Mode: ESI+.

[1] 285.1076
strong (>30%): 285.1110 [precursor]
medium (5-30%): 69.0343 [C4H5O+] 70.0659 [C4H8N+] 72.0816 [C4H10N+] 81.0344 [C5H5O+] 84.0451 [C4H6NO+] 97.0291 [C5H5O2+] 110.0717 127.0393 [C6H7O3+] 128.0711 [C6H10NO2+] 130.0503 [C5H8NO3+] 156.0773 157.0083 175.0187 190.0500 [C10H8NO3+ (C2H9NO3 lost)] 197.9855 207.0771 [C10H11N2O3+ (C2H6O3 lost)] 215.9963 238.0715 [C11H12NO5+ (CH5NO lost)] 239.1040 [C11H15N2O4+ (CH2O2 lost)] 240.0858 243.9913 244.0406 249.0905 250.0712 [C12H12NO5+ (H2O + NH3 lost)] 267.0997 268.0824 [C12H14NO6+ (NH3 lost)] 268.1187
ID: Composition C12H17N2O6+; not identified further. Estimated probability 0.97. tR 2.7 min.

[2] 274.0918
strong (>30%): 97.0291 [C5H5O2+] 130.0503 [C5H8NO3+] 238.0717 [C11H12NO5+ (2 H2O lost)]
medium (5-30%): 84.0453 [C4H6NO+] 109.0291 [C6H5O2+] 114.0556 [C5H8NO2+] 127.0394 [C6H7O3+] 142.0504 [C6H8NO3+] 154.0504 [C7H8NO3+] 164.0710 [C9H10NO2+] 192.0661 [C10H10NO3+ (CH6O4 lost)] 226.0718 [C10H12NO5+ (CH4O2 lost)] 256.0822 [C11H14NO6+ (H2O lost)]
ID: Composition C11H16NO7+; not identified further. Class: Carboxylic acids and derivatives. Estimated probability 0.99. tR 2.8 min.
Chance of each structure for C11H17NO8 [M+H-H2O]+: N-Fructosyl pyroglutamate, O=C(O)C1CCC(=O)N1CC1(O)OC(CO)C(O)C1O (0.12) | O=C(O)C1CCC(=O)N1CC1(O)OCC(O)C(O)C1O (0.07) | O=C(CN1C(=O)CCC1C(=O)O)C(O)C(O)C(O)CO (0.04) | none of these (0.77)

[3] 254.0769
strong (>30%): 197.0561 [C8H9N2O4+ (C2H3NO lost)]
medium (5-30%): 123.0446 [C7H7O2+] 179.0456 [C8H7N2O3+ (C2H5NO2 lost)] 219.0871 236.0936 236.1292 254.0742
weak (<5%): 88.0764
ID: Ion C10H12N3O5+; neutral C10H11N3O5, RDBE 7; structure open. tR 2.8 min.

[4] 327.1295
strong (>30%): 110.0718 [C5H8N3+] 144.1023 [C7H14NO2+] 152.0823 [C7H10N3O+] 156.0772 [C6H10N3O2+] 180.0777 [C8H10N3O2+]
medium (5-30%): 98.9848 309.1125
weak (<5%): 155.0109 199.0190 279.0997
ID: Ion C13H19N4O6+, likely [M+H]+ of C13H18N4O6; structure open. Class: Carboxylic acids and derivatives. Estimated probability 1.00. tR 2.8 min.

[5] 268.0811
strong (>30%): 222.0768 [C11H12NO4+ (CH2O2 lost)] 268.0825 [precursor]
medium (5-30%): 208.0610 [C10H10NO4+ (C2H4O2 lost)] 250.1087
weak (<5%): 163.0633 176.0709 [C10H10NO2+ (C2H4O4 lost)]
ID: Composition C12H14NO6+; not identified further. Estimated probability 1.00. tR 2.8 min.

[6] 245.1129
strong (>30%): 70.0659 [C4H8N+] 245.1137 [precursor]
medium (5-30%): 179.0820 [C9H11N2O2+ (CH6O3 lost)] 191.0819 [C10H11N2O2+ (3 H2O lost)] 197.0924 [C9H13N2O3+ (CH4O2 lost)] 209.0925 [C10H13N2O3+ (2 H2O lost)] 227.1032 [C10H15N2O4+ (H2O lost)]
weak (<5%): 84.0451 [C4H6NO+] 134.0451 [C4H8NO4+]
ID: Composition C10H17N2O5+; not identified further. Class: Carboxylic acids and derivatives. Estimated probability 1.00. tR 2.8 min.

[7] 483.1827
strong (>30%): 110.0718 [C5H8N3+] 156.0772 [C6H10N3O2+] 243.1093 483.1841 [precursor]
medium (5-30%): 60.0450 [C2H6NO+] 197.1030 [C7H17O6+] 219.0184 225.0991 [C9H13N4O3+] 231.0184 291.0386 309.0498 [C13H11NO8+•] 437.1768 465.1721
weak (<5%): 84.0452 [C4H6NO+] 189.0079 249.0291 249.0984 267.1346 [C13H19N2O4+]
ID: Ion C19H27N6O9+, likely [M+H]+ of C19H26N6O9; structure open. Class: Polypeptides. Estimated probability 0.95. tR 2.8 min.

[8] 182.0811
strong (>30%): 87.0447 [C4H7O2+ (C5H5NO lost)] 96.0450 [C5H6NO+ (C4H6O2 lost)] 182.0815 [precursor]
ID: Composition C9H12NO3+; not identified further. Estimated probability 0.98. tR 2.8 min.

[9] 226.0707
strong (>30%): 97.0290 [C5H5O2+] 130.0501 [C5H8NO3+ (C5H4O2 lost)] 226.0716 [precursor]
medium (5-30%): 84.0451 [C4H6NO+] 114.0555 [C5H8NO2+] 142.0502 [C6H8NO3+ (C4H4O2 lost)] 180.0660 [C9H10NO3+ (CH2O2 lost)]
weak (<5%): 180.0920 208.0607 [C10H10NO4+ (H2O lost)]
ID: Composition C10H12NO5+; not identified further. Class: Carboxylic acids and derivatives. Estimated probability 1.00. tR 2.8 min.

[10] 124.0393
strong (>30%): 124.0397 [precursor]
medium (5-30%): 112.0398 122.0241
weak (<5%): 79.0549 83.0498 94.0294 [C5H4NO+ (CH2O lost)] 96.0451 [C5H6NO+ (CO lost)] 96.0814 107.0497
ID: Composition C6H6NO2+; not identified further. Estimated probability 0.98. tR 2.8 min.

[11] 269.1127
strong (>30%): 124.0398 [C6H6NO2+] 130.0502 [C5H8NO3+] 179.1183 [C10H15N2O+ (C2H2O4 lost)] 223.0804 252.0865 269.1149 [precursor]
medium (5-30%): 70.0660 [C4H8N+] 84.0451 [C4H6NO+] 84.0815 [C5H10N+] 85.0290 [C4H5O2+] 97.0289 [C5H5O2+] 108.0449 [C6H6NO+] 111.0444 [C6H7O2+] 126.0551 [C6H8NO2+] 127.0396 [C6H7O3+] 140.0022 140.0344 [C6H6NO3+] 145.0499 [C6H9O4+] 158.0129 178.1107 [C10H14N2O+•] 194.0816 [C10H12NO3+ (C2H5NO2 lost)] 204.0661 [C11H10NO3+ (CH7NO2 lost)] 207.0589 222.0759 224.0034 234.0759 251.1037 [C12H15N2O4+ (H2O lost)] 253.0660
ID: Composition C12H17N2O5+; not identified further. Estimated probability 0.99. tR 2.8 min.

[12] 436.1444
strong (>30%): 97.0290 [C5H5O2+] 130.0502 [C5H8NO3+] 226.0716 [C10H12NO5+] 238.0715 [C11H12NO5+] 256.0819 [C11H14NO6+]
medium (5-30%): 84.0451 [C4H6NO+] 85.0292 [C4H5O2+] 109.0289 [C6H5O2+] 127.0393 [C6H7O3+] 132.0660 [C5H10NO3+] 142.0504 [C6H8NO3+] 192.0659 [C10H10NO3+] 208.0608 [C10H10NO4+] 261.1082 274.0931 [C11H16NO7+] 305.1351 418.1885
weak (<5%): 286.0935 [C12H16NO7+]
ID: Composition C17H26NO12+; not identified further. Estimated probability 0.94. tR 2.9 min.

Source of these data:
Source given for the study: cereal vinegar sediment (food)
Mass spectrometer: Q Exactive HF-X
Study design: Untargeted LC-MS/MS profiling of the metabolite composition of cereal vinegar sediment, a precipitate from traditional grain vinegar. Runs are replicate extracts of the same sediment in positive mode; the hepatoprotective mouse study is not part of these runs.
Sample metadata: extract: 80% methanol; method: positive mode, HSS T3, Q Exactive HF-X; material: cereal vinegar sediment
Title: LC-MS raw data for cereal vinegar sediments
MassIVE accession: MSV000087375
